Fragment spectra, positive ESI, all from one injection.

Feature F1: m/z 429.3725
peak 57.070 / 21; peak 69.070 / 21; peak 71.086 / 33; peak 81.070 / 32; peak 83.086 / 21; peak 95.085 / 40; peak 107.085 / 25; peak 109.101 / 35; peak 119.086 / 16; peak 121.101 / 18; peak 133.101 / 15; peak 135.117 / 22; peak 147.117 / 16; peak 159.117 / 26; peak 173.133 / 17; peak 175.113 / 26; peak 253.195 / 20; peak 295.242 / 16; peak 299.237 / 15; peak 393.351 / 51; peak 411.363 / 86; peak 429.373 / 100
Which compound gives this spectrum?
Likely formula C29H48O2 ([M+H]+, ion C29H49O2+). Elutes at 8.2 min.
Structure candidates for C29H48O2 [M+H]+, most likely first: Stigmastane-3,6-dione, CCC(CCC(C)C1CCC2C3CC(=O)C4CC(=O)CCC4(C)C3CCC12C)C(C)C (0.10); CCC(CCC(C)C1CCC2C3C(=O)C=C4CC(O)CCC4(C)C3CCC12C)C(C)C (0.08); something else (0.82)
Assigned peaks: 57.070 = C4H9+; 69.070 = C5H9+; 71.086 = C5H11+; 81.070 = C6H9+; 83.086 = C6H11+; 95.085 = C7H11+; 107.085 = C8H11+; 109.101 = C8H13+; 119.086 = C9H11+; 121.101 = C9H13+; 133.101 = C10H13+; 135.117 = C10H15+; 147.117 = C11H15+; 159.117 = C12H15+; 173.133 = C13H17+; 175.113 = C12H15O+; 299.237 = C21H31O+; 393.351 = C29H45+ (loss of 2 H2O); 411.363 = C29H47O+ (loss of H2O); 429.373 = C29H49O2+ precursor

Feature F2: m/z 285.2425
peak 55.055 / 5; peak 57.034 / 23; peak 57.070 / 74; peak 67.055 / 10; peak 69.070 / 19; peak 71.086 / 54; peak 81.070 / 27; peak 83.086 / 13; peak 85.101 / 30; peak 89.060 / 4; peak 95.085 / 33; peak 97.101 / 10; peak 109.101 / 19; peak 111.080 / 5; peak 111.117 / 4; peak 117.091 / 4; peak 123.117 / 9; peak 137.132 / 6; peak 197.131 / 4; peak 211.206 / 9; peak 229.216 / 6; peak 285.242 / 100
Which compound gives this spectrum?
MG 14:0, C17H34O4, [M+H-H2O]+ (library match). Elutes at 7.9 min.
Assigned peaks: 55.055 = C4H7+; 57.034 = C3H5O+; 57.070 = C4H9+; 67.055 = C5H7+; 69.070 = C5H9+; 71.086 = C5H11+; 81.070 = C6H9+; 83.086 = C6H11+; 85.101 = C6H13+; 95.085 = C7H11+; 97.101 = C7H13+; 109.101 = C8H13+; 111.080 = C7H11O+; 111.117 = C8H15+; 117.091 = C6H13O2+; 123.117 = C9H15+; 137.132 = C10H17+; 211.206 = C14H27O+ (loss of C3H6O2); 229.216 = C14H29O2+ (loss of C3H4O); 285.242 = C17H33O3+ precursor

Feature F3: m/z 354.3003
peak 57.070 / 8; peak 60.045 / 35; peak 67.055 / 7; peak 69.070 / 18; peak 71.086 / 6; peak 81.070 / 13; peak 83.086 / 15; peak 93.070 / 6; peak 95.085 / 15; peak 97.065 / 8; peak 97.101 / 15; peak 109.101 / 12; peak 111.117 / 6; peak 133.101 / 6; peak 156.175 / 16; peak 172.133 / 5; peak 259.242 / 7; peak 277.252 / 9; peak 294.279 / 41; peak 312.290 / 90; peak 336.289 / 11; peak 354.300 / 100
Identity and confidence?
The ion is C21H40NO3+. Elutes at 7.7 min.
Assigned peaks: 57.070 = C4H9+; 60.045 = C2H6NO+; 67.055 = C5H7+; 69.070 = C5H9+; 71.086 = C5H11+; 81.070 = C6H9+; 83.086 = C6H11+; 93.070 = C7H9+; 95.085 = C7H11+; 97.065 = C6H9O+; 97.101 = C7H13+; 109.101 = C8H13+; 111.117 = C8H15+; 133.101 = C10H13+; 156.175 = C10H22N+; 172.133 = C9H18NO2+; 259.242 = C19H31+ (loss of C2H9NO3); 277.252 = C19H33O+ (loss of C2H7NO2); 294.279 = C19H36NO+ (loss of C2H4O2); 312.290 = C19H38NO2+ (loss of C2H2O); 336.289 = C21H38NO2+ (loss of H2O); 354.300 = C21H40NO3+ precursor

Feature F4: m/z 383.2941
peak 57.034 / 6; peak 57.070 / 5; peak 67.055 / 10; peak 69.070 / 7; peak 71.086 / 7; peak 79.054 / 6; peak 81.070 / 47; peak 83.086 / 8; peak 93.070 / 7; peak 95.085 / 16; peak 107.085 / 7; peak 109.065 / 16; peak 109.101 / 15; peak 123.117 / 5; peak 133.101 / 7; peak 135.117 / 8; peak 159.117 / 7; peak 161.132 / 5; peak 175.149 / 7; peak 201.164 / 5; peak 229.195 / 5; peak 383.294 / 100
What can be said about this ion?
The ion is C26H39O2+. Elutes at 7.9 min.
Assigned peaks: 57.034 = C3H5O+; 57.070 = C4H9+; 67.055 = C5H7+; 69.070 = C5H9+; 71.086 = C5H11+; 79.054 = C6H7+; 81.070 = C6H9+; 83.086 = C6H11+; 93.070 = C7H9+; 95.085 = C7H11+; 107.085 = C8H11+; 109.065 = C7H9O+; 109.101 = C8H13+; 123.117 = C9H15+; 133.101 = C10H13+; 135.117 = C10H15+; 159.117 = C12H15+; 161.132 = C12H17+; 175.149 = C13H19+; 201.164 = C15H21+; 229.195 = C17H25+; 383.294 = C26H39O2+ precursor

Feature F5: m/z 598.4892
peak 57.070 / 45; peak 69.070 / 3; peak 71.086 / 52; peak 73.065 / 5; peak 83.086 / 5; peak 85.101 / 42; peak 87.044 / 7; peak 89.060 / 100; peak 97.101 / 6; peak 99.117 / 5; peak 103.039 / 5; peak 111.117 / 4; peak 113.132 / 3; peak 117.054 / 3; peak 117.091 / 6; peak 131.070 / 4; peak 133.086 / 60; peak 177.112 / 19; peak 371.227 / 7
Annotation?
Likely formula C31H64O9 ([M+NH4]+, ion C31H68NO9+). Elutes at 7.6 min.
Structure candidates for C31H64O9 [M+NH4]+, most likely first: CCCCCCCCCCCCCCCOCCOCCOCCOCCOCCOCCOCCOCCO (0.30); something else (0.70)
Assigned peaks: 57.070 = C4H9+; 71.086 = C5H11+; 73.065 = C4H9O+; 83.086 = C6H11+; 85.101 = C6H13+; 87.044 = C4H7O2+; 97.101 = C7H13+; 99.117 = C7H15+; 103.039 = C4H7O3+; 111.117 = C8H15+; 117.091 = C6H13O2+; 371.227 = C16H35O9+

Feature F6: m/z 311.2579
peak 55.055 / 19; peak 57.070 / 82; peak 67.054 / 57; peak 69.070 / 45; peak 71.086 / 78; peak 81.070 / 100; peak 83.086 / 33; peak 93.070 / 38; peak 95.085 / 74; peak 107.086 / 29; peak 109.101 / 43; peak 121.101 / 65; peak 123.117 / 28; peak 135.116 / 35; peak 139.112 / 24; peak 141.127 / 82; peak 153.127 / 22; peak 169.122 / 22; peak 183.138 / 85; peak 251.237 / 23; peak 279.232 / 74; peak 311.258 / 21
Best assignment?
The ion is C19H35O3+. Elutes at 7.9 min.
Assigned peaks: 55.055 = C4H7+; 57.070 = C4H9+; 67.054 = C5H7+; 69.070 = C5H9+; 71.086 = C5H11+; 81.070 = C6H9+; 83.086 = C6H11+; 93.070 = C7H9+; 95.085 = C7H11+; 107.086 = C8H11+; 109.101 = C8H13+; 121.101 = C9H13+; 123.117 = C9H15+; 135.116 = C10H15+; 139.112 = C9H15O+; 141.127 = C9H17O+; 153.127 = C10H17O+; 169.122 = C10H17O2+; 183.138 = C11H19O2+; 251.237 = C17H31O+ (loss of C2H4O2); 279.232 = C18H31O2+ (loss of CH4O); 311.258 = C19H35O3+ precursor

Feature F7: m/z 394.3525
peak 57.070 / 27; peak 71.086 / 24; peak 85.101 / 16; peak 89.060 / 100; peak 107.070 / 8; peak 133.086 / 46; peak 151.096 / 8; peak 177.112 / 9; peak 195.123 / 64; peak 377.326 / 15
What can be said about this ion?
Likely formula C21H44O5 ([M+NH4]+, ion C21H48NO5+). Elutes at 7.5 min.
Structure candidates for C21H44O5 [M+NH4]+, most likely first: 2-[2-[2-(2-tridecoxyethoxy)ethoxy]ethoxy]ethanol, CCCCCCCCCCCCCOCCOCCOCCOCCO (0.30); 2-[2-[2-[2-(11-methyldodecoxy)ethoxy]ethoxy]ethoxy]ethanol, CC(C)CCCCCCCCCCOCCOCCOCCOCCO (0.05); something else (0.65)
Assigned peaks: 57.070 = C4H9+; 71.086 = C5H11+; 85.101 = C6H13+; 107.070 = C4H11O3+; 151.096 = C6H15O4+; 195.123 = C8H19O5+; 377.326 = C21H45O5+ (loss of NH3)

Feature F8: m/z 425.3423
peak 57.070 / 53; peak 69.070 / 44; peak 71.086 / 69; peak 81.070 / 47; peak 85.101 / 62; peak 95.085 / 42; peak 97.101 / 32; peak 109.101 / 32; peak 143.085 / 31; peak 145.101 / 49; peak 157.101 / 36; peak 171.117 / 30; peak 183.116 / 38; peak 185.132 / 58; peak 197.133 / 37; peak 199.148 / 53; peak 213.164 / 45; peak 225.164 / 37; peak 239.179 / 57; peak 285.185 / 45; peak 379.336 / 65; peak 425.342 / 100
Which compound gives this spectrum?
The ion is C29H45O2+. Elutes at 7.8 min.
Assigned peaks: 57.070 = C4H9+; 69.070 = C5H9+; 71.086 = C5H11+; 81.070 = C6H9+; 85.101 = C6H13+; 95.085 = C7H11+; 97.101 = C7H13+; 109.101 = C8H13+; 143.085 = C11H11+; 145.101 = C11H13+; 157.101 = C12H13+; 171.117 = C13H15+; 183.116 = C14H15+; 185.132 = C14H17+; 197.133 = C15H17+; 199.148 = C15H19+; 213.164 = C16H21+; 225.164 = C17H21+; 239.179 = C18H23+; 285.185 = C19H25O2+; 379.336 = C28H43+ (loss of CH2O2); 425.342 = C29H45O2+ precursor

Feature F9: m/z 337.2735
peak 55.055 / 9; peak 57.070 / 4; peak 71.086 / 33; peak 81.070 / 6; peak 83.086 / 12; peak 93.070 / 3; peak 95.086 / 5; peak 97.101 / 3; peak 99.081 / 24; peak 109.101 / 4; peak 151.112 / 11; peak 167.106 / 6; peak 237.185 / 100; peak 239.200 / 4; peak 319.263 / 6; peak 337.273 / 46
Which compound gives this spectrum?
Best ion formula, uncertain: C21H37O3+. Elutes at 8.1 min.
Assigned peaks: 55.055 = C4H7+; 57.070 = C4H9+; 71.086 = C5H11+; 81.070 = C6H9+; 83.086 = C6H11+; 95.086 = C7H11+; 99.081 = C6H11O+; 151.112 = C10H15O+; 167.106 = C10H15O2+; 237.185 = C15H25O2+; 239.200 = C15H27O2+ (loss of C6H10O); 319.263 = C21H35O2+ (loss of H2O); 337.273 = C21H37O3+ precursor

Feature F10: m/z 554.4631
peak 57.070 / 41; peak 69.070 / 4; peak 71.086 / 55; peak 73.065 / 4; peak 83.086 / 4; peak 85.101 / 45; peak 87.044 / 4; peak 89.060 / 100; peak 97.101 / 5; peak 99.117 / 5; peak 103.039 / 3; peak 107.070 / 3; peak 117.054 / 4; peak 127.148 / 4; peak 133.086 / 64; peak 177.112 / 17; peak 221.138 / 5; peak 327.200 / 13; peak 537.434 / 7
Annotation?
Likely formula C29H60O8 ([M+NH4]+, ion C29H64NO8+). Elutes at 7.6 min.
Structure candidates for C29H60O8 [M+NH4]+, most likely first: CCCCCCCCCCCCCCCOCCOCCOCCOCCOCCOCCOCCO (0.30); something else (0.70)
Assigned peaks: 57.070 = C4H9+; 71.086 = C5H11+; 73.065 = C4H9O+; 83.086 = C6H11+; 85.101 = C6H13+; 87.044 = C4H7O2+; 97.101 = C7H13+; 99.117 = C7H15+; 537.434 = C29H61O8+ (loss of NH3)

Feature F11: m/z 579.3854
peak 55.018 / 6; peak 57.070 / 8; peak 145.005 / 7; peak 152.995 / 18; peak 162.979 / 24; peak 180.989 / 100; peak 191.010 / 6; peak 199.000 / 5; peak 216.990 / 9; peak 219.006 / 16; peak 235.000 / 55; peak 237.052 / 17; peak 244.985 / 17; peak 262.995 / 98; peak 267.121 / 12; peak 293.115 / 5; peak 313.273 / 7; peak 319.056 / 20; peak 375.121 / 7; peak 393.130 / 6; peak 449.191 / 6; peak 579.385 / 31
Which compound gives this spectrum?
No confident match or formula. Elutes at 8.1 min.

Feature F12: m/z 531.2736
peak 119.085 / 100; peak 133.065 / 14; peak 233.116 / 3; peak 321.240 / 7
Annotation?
Unknown. Elutes at 8.0 min.

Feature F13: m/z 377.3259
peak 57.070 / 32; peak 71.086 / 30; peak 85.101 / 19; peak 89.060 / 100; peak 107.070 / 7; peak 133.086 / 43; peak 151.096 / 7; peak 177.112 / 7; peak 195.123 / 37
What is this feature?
The ion is C21H45O5+. Elutes at 7.4 min.
Assigned peaks: 57.070 = C4H9+; 71.086 = C5H11+; 85.101 = C6H13+; 107.070 = C4H11O3+; 151.096 = C6H15O4+; 195.123 = C8H19O5+

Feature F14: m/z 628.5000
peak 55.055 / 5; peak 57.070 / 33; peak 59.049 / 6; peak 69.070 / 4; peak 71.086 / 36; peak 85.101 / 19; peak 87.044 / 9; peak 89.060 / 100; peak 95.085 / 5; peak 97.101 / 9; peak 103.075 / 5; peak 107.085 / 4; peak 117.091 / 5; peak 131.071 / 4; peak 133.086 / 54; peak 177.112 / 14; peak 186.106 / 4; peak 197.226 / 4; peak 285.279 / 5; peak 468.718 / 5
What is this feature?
Level 3: related to the [M+NH4]+ ion of Polidocanol, CCCCCCCCCCCCOCCOCCOCCOCCOCCOCCOCCOCCOCCO, with +C2H4 (+28.0313 Da). Ion C32H70NO10+, neutral C32H66O10. Reads as C2H4 more (chain two carbons longer, or two methyls). The formula is firmer than the structure. Elutes at 7.6 min.
Assigned peaks: 55.055 = C4H7+; 57.070 = C4H9+; 69.070 = C5H9+; 71.086 = C5H11+; 85.101 = C6H13+; 87.044 = C4H7O2+; 89.060 = C4H9O2+; 97.101 = C7H13+; 117.091 = C6H13O2+; 131.071 = C6H11O3+; 133.086 = C6H13O3+; 177.112 = C8H17O4+; 197.226 = C14H29+; 285.279 = C18H37O2+

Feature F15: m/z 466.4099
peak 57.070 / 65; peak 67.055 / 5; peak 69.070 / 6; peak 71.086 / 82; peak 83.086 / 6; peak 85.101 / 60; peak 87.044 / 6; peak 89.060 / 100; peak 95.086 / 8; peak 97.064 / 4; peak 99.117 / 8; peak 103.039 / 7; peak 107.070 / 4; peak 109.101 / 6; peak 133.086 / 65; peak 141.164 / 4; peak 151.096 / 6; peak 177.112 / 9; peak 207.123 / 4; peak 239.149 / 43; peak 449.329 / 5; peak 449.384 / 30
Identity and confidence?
Likely formula C25H52O6 ([M+NH4]+, ion C25H56NO6+). Class: Organooxygen compounds. Elutes at 7.7 min.
Structure candidates for C25H52O6 [M+NH4]+, most likely first: CCCCCCCCCCCCCCCOCCOCCOCCOCCOCCO (0.55); something else (0.45)
Assigned peaks: 57.070 = C4H9+; 67.055 = C5H7+; 69.070 = C5H9+; 71.086 = C5H11+; 83.086 = C6H11+; 85.101 = C6H13+; 87.044 = C4H7O2+; 95.086 = C7H11+; 99.117 = C7H15+; 103.039 = C4H7O3+; 109.101 = C8H13+; 141.164 = C10H21+; 151.096 = C6H15O4+; 207.123 = C9H19O5+; 239.149 = C10H23O6+; 449.384 = C25H53O6+ (loss of NH3)

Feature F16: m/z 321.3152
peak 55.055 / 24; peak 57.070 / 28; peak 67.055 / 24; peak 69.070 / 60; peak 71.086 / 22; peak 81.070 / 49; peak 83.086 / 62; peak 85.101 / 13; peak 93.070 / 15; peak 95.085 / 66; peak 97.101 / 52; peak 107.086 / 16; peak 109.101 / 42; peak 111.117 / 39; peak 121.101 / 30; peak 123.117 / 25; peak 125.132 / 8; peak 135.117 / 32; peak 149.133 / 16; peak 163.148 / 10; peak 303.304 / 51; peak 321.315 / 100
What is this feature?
The ion is C22H41O+. Elutes at 8.2 min.
Assigned peaks: 55.055 = C4H7+; 57.070 = C4H9+; 67.055 = C5H7+; 69.070 = C5H9+; 71.086 = C5H11+; 81.070 = C6H9+; 83.086 = C6H11+; 85.101 = C6H13+; 93.070 = C7H9+; 95.085 = C7H11+; 97.101 = C7H13+; 107.086 = C8H11+; 109.101 = C8H13+; 111.117 = C8H15+; 121.101 = C9H13+; 123.117 = C9H15+; 125.132 = C9H17+; 135.117 = C10H15+; 149.133 = C11H17+; 163.148 = C12H19+; 303.304 = C22H39+ (loss of H2O); 321.315 = C22H41O+ precursor

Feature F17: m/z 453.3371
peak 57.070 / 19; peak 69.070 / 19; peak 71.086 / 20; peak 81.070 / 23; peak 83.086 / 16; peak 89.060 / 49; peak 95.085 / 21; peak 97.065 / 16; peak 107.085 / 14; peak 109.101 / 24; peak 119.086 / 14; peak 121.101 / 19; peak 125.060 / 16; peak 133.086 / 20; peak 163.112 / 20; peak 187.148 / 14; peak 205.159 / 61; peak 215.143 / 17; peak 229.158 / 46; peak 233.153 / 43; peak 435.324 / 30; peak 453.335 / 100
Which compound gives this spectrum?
The ion is C30H45O3+. Elutes at 7.7 min.
Assigned peaks: 57.070 = C4H9+; 69.070 = C5H9+; 71.086 = C5H11+; 81.070 = C6H9+; 83.086 = C6H11+; 95.085 = C7H11+; 97.065 = C6H9O+; 107.085 = C8H11+; 109.101 = C8H13+; 119.086 = C9H11+; 121.101 = C9H13+; 125.060 = C7H9O2+; 163.112 = C11H15O+; 187.148 = C14H19+; 205.159 = C14H21O+; 215.143 = C15H19O+; 229.158 = C16H21O+; 233.153 = C15H21O2+; 435.324 = C30H43O2+ (loss of H2O); 453.335 = C30H45O3+ precursor

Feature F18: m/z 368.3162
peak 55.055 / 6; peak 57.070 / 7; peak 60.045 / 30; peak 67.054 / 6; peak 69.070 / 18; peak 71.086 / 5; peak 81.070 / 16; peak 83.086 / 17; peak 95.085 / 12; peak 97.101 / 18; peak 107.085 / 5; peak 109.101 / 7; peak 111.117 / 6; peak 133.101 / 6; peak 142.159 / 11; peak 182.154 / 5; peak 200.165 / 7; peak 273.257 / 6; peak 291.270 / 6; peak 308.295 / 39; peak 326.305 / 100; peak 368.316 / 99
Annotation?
The ion is C22H42NO3+. Elutes at 8.0 min.
Assigned peaks: 55.055 = C4H7+; 57.070 = C4H9+; 60.045 = C2H6NO+; 67.054 = C5H7+; 69.070 = C5H9+; 71.086 = C5H11+; 81.070 = C6H9+; 83.086 = C6H11+; 95.085 = C7H11+; 97.101 = C7H13+; 107.085 = C8H11+; 109.101 = C8H13+; 111.117 = C8H15+; 133.101 = C10H13+; 142.159 = C9H20N+; 182.154 = C11H20NO+; 200.165 = C11H22NO2+; 273.257 = C20H33+ (loss of C2H9NO3); 308.295 = C20H38NO+ (loss of C2H4O2); 326.305 = C20H40NO2+ (loss of C2H2O); 368.316 = C22H42NO3+ precursor

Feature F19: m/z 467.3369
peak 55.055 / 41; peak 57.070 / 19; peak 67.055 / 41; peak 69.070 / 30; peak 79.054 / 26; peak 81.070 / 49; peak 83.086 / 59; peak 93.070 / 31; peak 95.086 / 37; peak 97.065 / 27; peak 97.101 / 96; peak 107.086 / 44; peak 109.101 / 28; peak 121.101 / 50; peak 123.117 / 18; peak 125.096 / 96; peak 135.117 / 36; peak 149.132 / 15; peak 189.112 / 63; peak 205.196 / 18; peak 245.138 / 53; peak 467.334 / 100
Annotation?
No confident match or formula. Elutes at 7.8 min.

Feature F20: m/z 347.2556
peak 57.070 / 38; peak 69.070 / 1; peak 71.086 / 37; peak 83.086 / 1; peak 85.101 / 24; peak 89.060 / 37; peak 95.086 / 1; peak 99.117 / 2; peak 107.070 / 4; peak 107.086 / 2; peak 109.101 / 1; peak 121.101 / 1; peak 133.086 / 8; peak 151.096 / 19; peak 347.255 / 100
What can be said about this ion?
The ion is C20H36NaO3+. Another ion of the same compound would help confirm this. Elutes at 7.5 min.
Assigned peaks: 57.070 = C4H9+; 71.086 = C5H11+; 85.101 = C6H13+; 99.117 = C7H15+; 107.070 = C4H11O3+; 107.086 = C8H11+; 347.255 = C20H36NaO3+ precursor

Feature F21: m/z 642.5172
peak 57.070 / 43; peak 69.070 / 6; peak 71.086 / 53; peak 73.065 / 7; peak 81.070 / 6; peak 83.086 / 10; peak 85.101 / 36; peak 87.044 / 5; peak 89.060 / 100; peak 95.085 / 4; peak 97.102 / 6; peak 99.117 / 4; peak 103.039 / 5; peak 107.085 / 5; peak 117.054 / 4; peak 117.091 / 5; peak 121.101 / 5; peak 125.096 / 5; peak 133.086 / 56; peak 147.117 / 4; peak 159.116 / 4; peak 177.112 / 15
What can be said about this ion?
Likely formula C33H68O10 ([M+NH4]+, ion C33H72NO10+). Elutes at 7.5 min.
Structure candidates for C33H68O10 [M+NH4]+, most likely first: CCCCCCCCCCCCCCCOCCOCCOCCOCCOCCOCCOCCOCCOCCO (0.30); something else (0.70)
Assigned peaks: 57.070 = C4H9+; 69.070 = C5H9+; 71.086 = C5H11+; 73.065 = C4H9O+; 81.070 = C6H9+; 83.086 = C6H11+; 85.101 = C6H13+; 87.044 = C4H7O2+; 89.060 = C4H9O2+; 95.085 = C7H11+; 97.102 = C7H13+; 103.039 = C4H7O3+; 107.085 = C8H11+; 117.091 = C6H13O2+; 121.101 = C9H13+; 125.096 = C8H13O+; 133.086 = C6H13O3+; 147.117 = C11H15+; 159.116 = C12H15+; 177.112 = C8H17O4+

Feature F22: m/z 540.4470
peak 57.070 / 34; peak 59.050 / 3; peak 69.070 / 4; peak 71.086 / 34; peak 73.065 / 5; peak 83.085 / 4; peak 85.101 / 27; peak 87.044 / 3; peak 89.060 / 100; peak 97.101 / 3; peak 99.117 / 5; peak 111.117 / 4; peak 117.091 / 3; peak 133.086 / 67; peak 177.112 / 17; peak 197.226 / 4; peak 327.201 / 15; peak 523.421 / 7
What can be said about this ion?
Likely formula C28H58O8 ([M+NH4]+, ion C28H62NO8+). Elutes at 7.7 min.
Structure candidates for C28H58O8 [M+NH4]+, most likely first: CCCCCCCCCCCCCCOCCOCCOCCOCCOCCOCCOCCO (0.48); something else (0.52)
Assigned peaks: 57.070 = C4H9+; 69.070 = C5H9+; 71.086 = C5H11+; 73.065 = C4H9O+; 85.101 = C6H13+; 99.117 = C7H15+; 111.117 = C8H15+; 327.201 = C14H31O8+; 523.421 = C28H59O8+ (loss of NH3)

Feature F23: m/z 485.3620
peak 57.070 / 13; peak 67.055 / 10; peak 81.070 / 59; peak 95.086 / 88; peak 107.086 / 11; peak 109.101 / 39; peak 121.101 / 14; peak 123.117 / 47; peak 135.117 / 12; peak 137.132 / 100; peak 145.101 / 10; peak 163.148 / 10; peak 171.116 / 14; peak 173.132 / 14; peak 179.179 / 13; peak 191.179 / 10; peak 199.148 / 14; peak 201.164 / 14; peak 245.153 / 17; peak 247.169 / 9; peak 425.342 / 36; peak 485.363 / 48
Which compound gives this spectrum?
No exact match. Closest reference: Betulinic Acid, C=C(C)C1CCC2(C(=O)O)CCC3(C)C(CCC4C5(C)CCC(O)C(C)(C)C5CCC43C)C12 ([M+H-H2O]+ 439.3571), shifted by +46.0055 (+CH2O2). That gives C31H49O4+. Treat the relationship as a lead only. Elutes at 8.2 min.
Assigned peaks: 57.070 = C4H9+; 67.055 = C5H7+; 81.070 = C6H9+; 95.086 = C7H11+; 107.086 = C8H11+; 109.101 = C8H13+; 121.101 = C9H13+; 123.117 = C9H15+; 135.117 = C10H15+; 137.132 = C10H17+; 145.101 = C11H13+; 171.116 = C13H15+; 173.132 = C13H17+; 179.179 = C13H23+; 199.148 = C15H19+; 201.164 = C15H21+; 245.153 = C16H21O2+; 247.169 = C16H23O2+; 485.363 = C31H49O4+ precursor

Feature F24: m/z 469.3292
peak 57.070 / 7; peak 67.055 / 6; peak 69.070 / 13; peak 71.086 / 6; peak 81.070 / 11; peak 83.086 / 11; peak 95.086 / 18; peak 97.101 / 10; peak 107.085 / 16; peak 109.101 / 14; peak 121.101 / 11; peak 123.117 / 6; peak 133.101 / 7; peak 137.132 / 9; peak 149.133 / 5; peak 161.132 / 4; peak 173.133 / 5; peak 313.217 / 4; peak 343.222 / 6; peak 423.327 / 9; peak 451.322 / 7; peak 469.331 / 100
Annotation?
Precursor ion composition C30H45O4+; no structure assigned. Elutes at 7.6 min.
Assigned peaks: 57.070 = C4H9+; 67.055 = C5H7+; 69.070 = C5H9+; 71.086 = C5H11+; 81.070 = C6H9+; 83.086 = C6H11+; 95.086 = C7H11+; 97.101 = C7H13+; 107.085 = C8H11+; 109.101 = C8H13+; 121.101 = C9H13+; 123.117 = C9H15+; 133.101 = C10H13+; 137.132 = C10H17+; 149.133 = C11H17+; 161.132 = C12H17+; 173.133 = C13H17+; 313.217 = C21H29O2+; 423.327 = C29H43O2+ (loss of CH2O2); 451.322 = C30H43O3+ (loss of H2O); 469.331 = C30H45O4+ precursor

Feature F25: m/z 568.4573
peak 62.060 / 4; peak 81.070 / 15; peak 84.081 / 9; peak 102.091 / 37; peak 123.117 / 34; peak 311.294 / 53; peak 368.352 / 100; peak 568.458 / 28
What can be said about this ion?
The ion is C33H62NO6+. Class: Fatty Acyls. Elutes at 8.1 min.
Assigned peaks: 81.070 = C6H9+; 84.081 = C5H10N+; 102.091 = C5H12NO+; 123.117 = C9H15+; 311.294 = C20H39O2+; 368.352 = C23H46NO2+; 568.458 = C33H62NO6+ precursor

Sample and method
Source given for the study: environmental samples
Mass spectrometer: Q Exactive
Method: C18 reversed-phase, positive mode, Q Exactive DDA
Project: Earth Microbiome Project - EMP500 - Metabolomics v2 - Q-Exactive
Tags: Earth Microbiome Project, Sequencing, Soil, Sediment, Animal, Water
